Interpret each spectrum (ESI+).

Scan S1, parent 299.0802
61.011:75[C2H5S+] 69.034:7[C4H5O+] 70.065:5 75.027:44[C3H7S+] 84.081:7 97.028:46[C5H5O2+] 103.021:14[C4H7OS+] 137.046:28[C5H5N4O+ (piece *n1cnc2c(=O)nc[nH]c21)] 145.032:79[C6H9O2S+] 163.042:100[C6H11O3S+ (piece *C1OC(CSC)C(O)C1O)]
ID: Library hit: 5'-Methylthioinosine; C11H14N4O4S; [M+H]+; CSCC1OC(n2cnc3c(=O)nc[nH]c32)C(O)C1O. Class: Nucleosides, nucleotides, and analogues > 5-deoxyribonucleosides. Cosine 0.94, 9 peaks. RT 1.1 min.

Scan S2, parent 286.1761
70.065:100[C4H8N+] 72.081:10[C4H10N+] 84.045:6[C4H6NO+] 84.081:30[C5H10N+] 86.097:54[C5H12N+] 110.071:8[C5H8N3+] 116.070:8[C5H10NO2+] 121.065:10[C8H9O+] 124.097:5 127.087:44[C6H11N2O+] 129.102:5[C6H13N2O+] 130.086:9[C6H12NO2+] 155.082:29[C7H11N2O2+] 185.057:6 210.059:15 251.094:26 286.176:8[precursor]
ID: Likely formula C13H23N3O4 ([M+H]+, ion C13H24N3O4+). RT 1.2 min.
Chance of each structure for C13H23N3O4 [M+H]+: Gly-Pro-Ile, CCC(C)C(NC(=O)C1CCCN1C(=O)CN)C(=O)O (0.15); Gly-Pro-Leu, CC(C)CC(NC(=O)C1CCCN1C(=O)CN)C(=O)O (0.10); not listed (0.75)

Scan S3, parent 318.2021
70.066:10[C4H8N+] 72.081:100[C4H10N+] 74.060:29[C3H8NO+] 84.081:8[C5H10N+] 86.096:16[C5H12N+] 118.086:17[C5H12NO2+] 128.107:33[C7H14NO+] 129.102:4[C6H13N2O+] 130.086:3 134.081:4[C5H12NO3+] 138.092:4 155.118:10[C8H15N2O+] 173.129:78[C8H17N2O2+] 183.113:10[C9H15N2O2+] 201.124:73[C9H17N2O3+] 219.134:40[C9H19N2O4+ (loss of C5H9NO)] 230.158:3 300.133:3 300.191:7[C14H26N3O4+ (loss of H2O)]
ID: Likely formula C14H27N3O5 ([M+H]+, ion C14H28N3O5+). RT 1.2 min.
Chance of each structure for C14H27N3O5 [M+H]+: Val-Thr-Val, CC(C)C(N)C(=O)NC(C(=O)NC(C(=O)O)C(C)C)C(C)O (0.49); not listed (0.51)

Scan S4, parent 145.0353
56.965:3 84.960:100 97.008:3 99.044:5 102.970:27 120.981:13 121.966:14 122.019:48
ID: Unassigned. RT 1.2 min.

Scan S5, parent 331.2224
70.065:9[C4H8N+] 72.081:11[C4H10N+] 84.081:100[C5H10N+] 86.096:19[C5H12N+] 130.086:89[C6H12NO2+] 268.190:21[C15H26NO3+ (loss of CH5NO2)] 269.081:7 308.896:3 313.213:5[C16H29N2O4+ (loss of H2O)] 331.223:68[precursor]
ID: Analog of Lys-C8:0 (CCCCCCCC(=O)NC(CCCCN)C(=O)O); mass difference +58.0055, +C2H2O2. Ion C16H31N2O5+, neutral C16H30N2O5. The link is tentative. RT 1.2 min.

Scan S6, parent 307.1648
70.066:7[C4H8N+] 84.081:11[C5H10N+] 86.097:7[C5H12N+] 102.091:100[C5H12NO+] 307.166:21[precursor]
ID: Best formula C16H22N2O4 as [M+H]+; not identified further. RT 1.2 min.

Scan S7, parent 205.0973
84.081:4 118.065:9[C8H8N+ (loss of C3H5NO2)] 128.951:13 132.081:4[C9H10N+ (loss of C2H3NO2)] 135.946:4 144.081:14[C10H10N+ (loss of CH3NO2)] 146.060:77[C9H8NO+ (loss of C2H5NO)] 146.961:8 159.092:4[C10H11N2+ (loss of CH2O2)] 163.941:17 181.951:11 188.071:100[C11H10NO2+ (loss of NH3)] 189.075:3
ID: [M+H]+ of C11H12N2O2. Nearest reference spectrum Tryptophan, OC(=O)C(N)Cc1c[nH]c2ccccc12; the fit is partial, so an isomer is as likely. Ambiguous: O=C(O)CNCc1c[nH]c2ccccc12 fits too. (Organoheterocyclic compounds > Indoles and derivatives). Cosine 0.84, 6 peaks. RT 1.3 min.

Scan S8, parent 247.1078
70.065:5[C4H8N+] 74.024:4 84.081:7[C5H10N+] 86.096:4 130.065:12[C9H8N+] 132.081:3 144.081:10[C10H10N+] 144.139:4 146.060:4[C9H8NO+] 156.081:100[C11H10N+ (loss of C2H5NO3)] 168.080:3 170.060:13[C11H8NO+ (loss of C2H7NO2)] 174.091:24[C11H12NO+ (loss of C2H3NO2)] 184.076:11[C12H10NO+ (loss of CH5NO2)] 188.071:16[C11H10NO2+ (loss of C2H5NO)] 202.086:4[C12H12NO2+ (loss of CH3NO)] 224.928:4 229.097:12[C13H13N2O2+ (loss of H2O)] 230.081:26[C13H12NO3+ (loss of NH3)]
ID: Likely formula C13H14N2O3 ([M+H]+, ion C13H15N2O3+). RT 1.3 min.
Chance of each structure for C13H14N2O3 [M+H]+: O=C(O)C1Cc2c([nH]c3ccccc23)C(CO)N1 (0.43); 2-amino-5-(1H-indol-3-yl)-4-oxopentanoic acid, NC(CC(=O)Cc1c[nH]c2ccccc12)C(=O)O (0.04); not listed (0.53)

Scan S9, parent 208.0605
84.960:23 102.970:5 143.997:9 149.060:7[C9H9O2+ (loss of CHNO2)] 162.055:100[C9H8NO2+ (loss of CH2O2)] 163.059:3 184.969:7 208.061:14[precursor]
ID: Likely formula C10H9NO4 ([M+H]+, ion C10H10NO4+). RT 1.4 min.

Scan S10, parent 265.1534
72.081:7[C4H10N+] 86.097:7[C5H12N+] 120.081:100[C8H10N+] 122.071:25 144.048:6
ID: Formula C14H20N2O3, ion [M+H]+. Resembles Phenylalanylvaline (CC(C)C(NC(=O)C(N)Cc1ccccc1)C(=O)O) but not peak for peak; possibly an isomer. Belongs to Carboxylic acids and derivatives. RT 1.4 min.

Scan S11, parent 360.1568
70.066:6[C4H8N+] 72.081:21[C4H10N+] 84.081:9[C5H10N+] 86.097:21[C5H12N+] 129.103:7[C6H13N2O+] 143.118:16[C7H15N2O+] 144.082:7[C10H10N+] 145.076:21[C9H9N2+] 154.066:9[C11H8N+] 156.081:9[C11H10N+] 166.061:6[C7H8N3O2+] 169.076:22[C11H9N2+] 170.060:7[C11H8NO+] 171.092:100[C11H11N2+] 171.113:5[C8H15N2O2+] 197.072:7 199.181:5 215.082:50[C12H11N2O2+] 217.097:8[C12H13N2O2+] 232.929:5 241.168:4 281.843:5 295.675:4 314.150:19[C17H20N3O3+ (loss of CH2O2)] 316.166:16[C17H22N3O3+ (loss of CO2)] 360.156:5[precursor]
ID: Likely formula C18H21N3O5 ([M+H]+, ion C18H22N3O5+). RT 1.4 min.
Chance of each structure for C18H21N3O5 [M+H]+: CC(C)C(NC(=O)C1Cc2c([nH]c3ccccc23)C(C(=O)O)N1)C(=O)O (in silico) (0.10); not listed (0.90)

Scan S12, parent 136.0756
55.935:10 56.965:12 72.937:6 73.946:6 74.083:5 84.960:11 90.948:7 91.054:85[C7H7+ (loss of CH3NO)] 97.923:6 98.906:6 103.997:6 107.086:15 108.081:12[C7H10N+ (loss of CO)] 110.051:6 136.076:100[precursor]
ID: The ion is C8H10NO+. RT 1.5 min.

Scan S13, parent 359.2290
70.066:18[C4H8N+] 72.081:74[C4H10N+] 73.062:4 83.060:27[C4H7N2+] 84.045:29[C4H6NO+] 84.081:20[C5H10N+] 86.097:64[C5H12N+] 101.071:5[C4H9N2O+] 116.070:4[C5H10NO2+] 118.086:92[C5H12NO2+] 120.081:4[C8H10N+] 129.066:34[C5H9N2O2+] 169.134:8[C9H17N2O+] 171.092:6[C11H11N2+] 196.144:100[C10H18N3O+] 197.129:90[C10H17N2O2+] 214.156:44[C10H20N3O2+] 215.082:6 224.140:26[C11H18N3O2+] 231.171:5[C11H23N2O3+] 242.150:10[C11H20N3O3+] 319.863:5 341.219:28[C16H29N4O4+ (loss of H2O)]
ID: Likely formula C16H30N4O5 ([M+H]+, ion C16H31N4O5+). RT 1.6 min.
Chance of each structure for C16H30N4O5 [M+H]+: Gln-Leu-Val, CC(C)CC(NC(=O)C(N)CCC(N)=O)C(=O)NC(C(=O)O)C(C)C (0.12); Gln-Ile-Val, CCC(C)C(NC(=O)C(N)CCC(N)=O)C(=O)NC(C(=O)O)C(C)C (0.08); not listed (0.80)

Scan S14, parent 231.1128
72.081:10 86.097:5 130.050:6 130.065:16[C9H8N+ indolylmethyl (quinolinium)] 144.081:6[C10H10N+ (loss of C3H5NO2)] 146.060:8[C9H8NO+ (loss of C4H7NO)] 158.097:100[C11H12N+ (loss of C2H3NO2)] 159.100:3 168.081:14[C12H10N+ (loss of CH5NO2)] 188.071:23[C11H10NO2+ (loss of C2H5N)] 208.955:3 214.086:27[C13H12NO2+ (loss of NH3)] 231.113:14[precursor]
ID: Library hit: Tetrahydroharman-3-carboxylic acid; C13H14N2O2; [M+H]+; c12ccccc1c1c([nH]2)C(C)NC(C(=O)O)C1. Class: Alkaloids and derivatives > Harmala alkaloids. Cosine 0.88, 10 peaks. RT 1.8 min.

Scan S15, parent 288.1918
72.081:19[C4H10N+] 75.056:15[C2H7N2O+] 84.081:9[C5H10N+] 86.097:37[C5H12N+] 90.976:14 118.086:9[C5H12NO2+] 129.102:7[C6H13N2O+] 130.086:3 143.118:100[C7H15N2O+] 171.113:17[C8H15N2O2+] 187.108:13[C8H15N2O3+] 237.909:7 271.166:4
ID: Likely formula C13H25N3O4 ([M+H]+, ion C13H26N3O4+). RT 1.8 min.
Chance of each structure for C13H25N3O4 [M+H]+: Gly-Ile-Val, CCC(C)C(NC(=O)CN)C(=O)NC(C(=O)O)C(C)C (0.23); Gly-Leu-Val, CC(C)CC(NC(=O)CN)C(=O)NC(C(=O)O)C(C)C (0.07); not listed (0.70)

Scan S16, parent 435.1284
70.065:7 81.897:5 85.029:7[C4H5O2+] 86.097:6 103.039:6[C4H7O3+] 107.049:53[C7H7O+] 118.086:24 121.028:6[C7H5O2+] 135.045:6[C8H7O2+] 223.076:39[C15H11O2+] 239.070:82[C15H11O3+] 241.085:39[C15H13O3+] 251.070:23[C16H11O3+] 265.086:20[C17H13O3+] 269.081:100[C16H13O4+] 279.100:7[C18H15O3+] 293.081:45[C18H13O4+] 294.082:5 297.076:42[C17H13O5+] 321.078:8 323.091:46[C19H15O5+] 335.091:21[C20H15O5+] 353.103:19[C20H17O6+ (loss of CH6O4)] 371.113:9[C20H19O7+ (loss of CH2O2 + H2O)] 389.124:42[C20H21O8+ (loss of CH2O2)]
ID: The ion is C21H23O10+. RT 1.8 min.

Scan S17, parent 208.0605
84.960:15 87.044:5[C4H7O2+] 102.970:3 105.055:4 143.997:7 149.060:7[C9H9O2+ (loss of CHNO2)] 162.055:100[C9H8NO2+ (loss of CH2O2)] 184.970:4 208.061:11[precursor]
ID: Likely formula C10H9NO4 ([M+H]+, ion C10H10NO4+). RT 1.9 min.

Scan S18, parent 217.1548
86.097:92[C5H12N+] 146.118:100[C7H16NO2+ (loss of C3H5NO)] 157.134:21[C8H17N2O+ (loss of C2H4O2)] 194.944:9 217.156:5[precursor]
ID: Likely formula C10H20N2O3 ([M+H]+, ion C10H21N2O3+). Class: Carboxylic acids and derivatives. RT 1.9 min.
